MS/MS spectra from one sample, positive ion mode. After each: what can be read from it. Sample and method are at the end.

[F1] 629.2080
140.045;4
153.051;3
155.071;4
163.072;2
180.797;2
181.049;100 = C9H9O4+
182.054;7
199.063;7
207.063;2
235.059;5 = C12H11O5+
251.090;2
309.096;12 = C15H17O7+
310.107;6
325.097;7
327.107;10 = C15H19O8+
328.110;3
343.102;20 = C15H19O9+
344.108;5
368.102;2
486.076;2
489.138;2
506.224;2
What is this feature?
C28H37O16+; most likely C28H36O16 as [M+H]+. No structure assigned. Class: Tannins. Eluted at 156 s.

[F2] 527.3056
87.046;40
89.059;100 = C4H9O2+
133.087;89 = C6H13O3+
134.091;12
166.092;31
167.097;12
177.112;65 = C8H17O4+
188.103;58
207.062;22
221.138;30 = C10H21O5+
230.052;11
254.138;15
276.152;22
287.145;11
308.179;11
337.112;20
338.113;12
376.145;11
385.154;11
406.921;11
449.126;11
493.166;14
What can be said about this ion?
Ion formula C24H47O12+; adduct and structure open. Eluted at 200 s.

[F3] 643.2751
140.044;4
181.049;100 = C9H9O4+
182.054;7
183.047;2
199.059;13 = C9H11O5+
261.110;2
283.080;6 = C13H15O7+
283.171;2
311.261;2
315.053;2
315.122;2
325.091;8 = C15H17O8+
337.096;2
341.112;2
343.104;21 = C15H19O9+
344.102;3
375.050;3
393.060;2
407.279;2
419.021;2
585.786;2
639.288;2
Best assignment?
Ion formula C34H43O12+; adduct and structure open. Class: Tannins. Eluted at 237 s.

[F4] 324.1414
81.067;5
83.086;4 = C6H11+
85.063;4
95.047;5 = C4H8NaO+
115.040;6 = C5H7O3+
123.116;33 = C9H15+
125.096;9 = C8H13O+
133.050;4
149.056;4 = C7H10NaO2+
155.031;68 = C5H8NaO4+
197.117;4 = C11H17O3+
234.076;5
265.252;5
277.141;49
277.210;4
278.144;9
279.117;10
279.152;5
289.180;5
311.152;5
312.179;5
324.140;100 = C14H23NNaO6+ precursor
Which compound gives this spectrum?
C14H23NNaO6+; most likely C14H23NO6 as [M+Na]+. No structure assigned. Class: Fatty Acyls. Eluted at 305 s.

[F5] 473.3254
101.071;10
119.085;15 = C9H11+
121.102;10 = C9H13+
145.092;11
147.125;10
149.136;17
177.164;100 = C13H21+
178.169;25
184.124;11 = C14H16+•
190.169;12
193.170;11
214.080;11
219.146;11
221.153;12 = C14H21O2+
233.155;11
279.233;16 = C18H31O2+
319.230;10
362.677;10
401.245;10
455.317;46 = C29H43O4+ (loss of H2O)
456.323;10
471.078;13
Identity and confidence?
Ion formula C29H45O5+; adduct and structure open. Eluted at 307 s.

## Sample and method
Organism or sample type: Homo sapiens
Acquired on: maXis
Run details: material: feces
Title: Danone fermentation study
Tags: fecal, fermentation, fermented foods
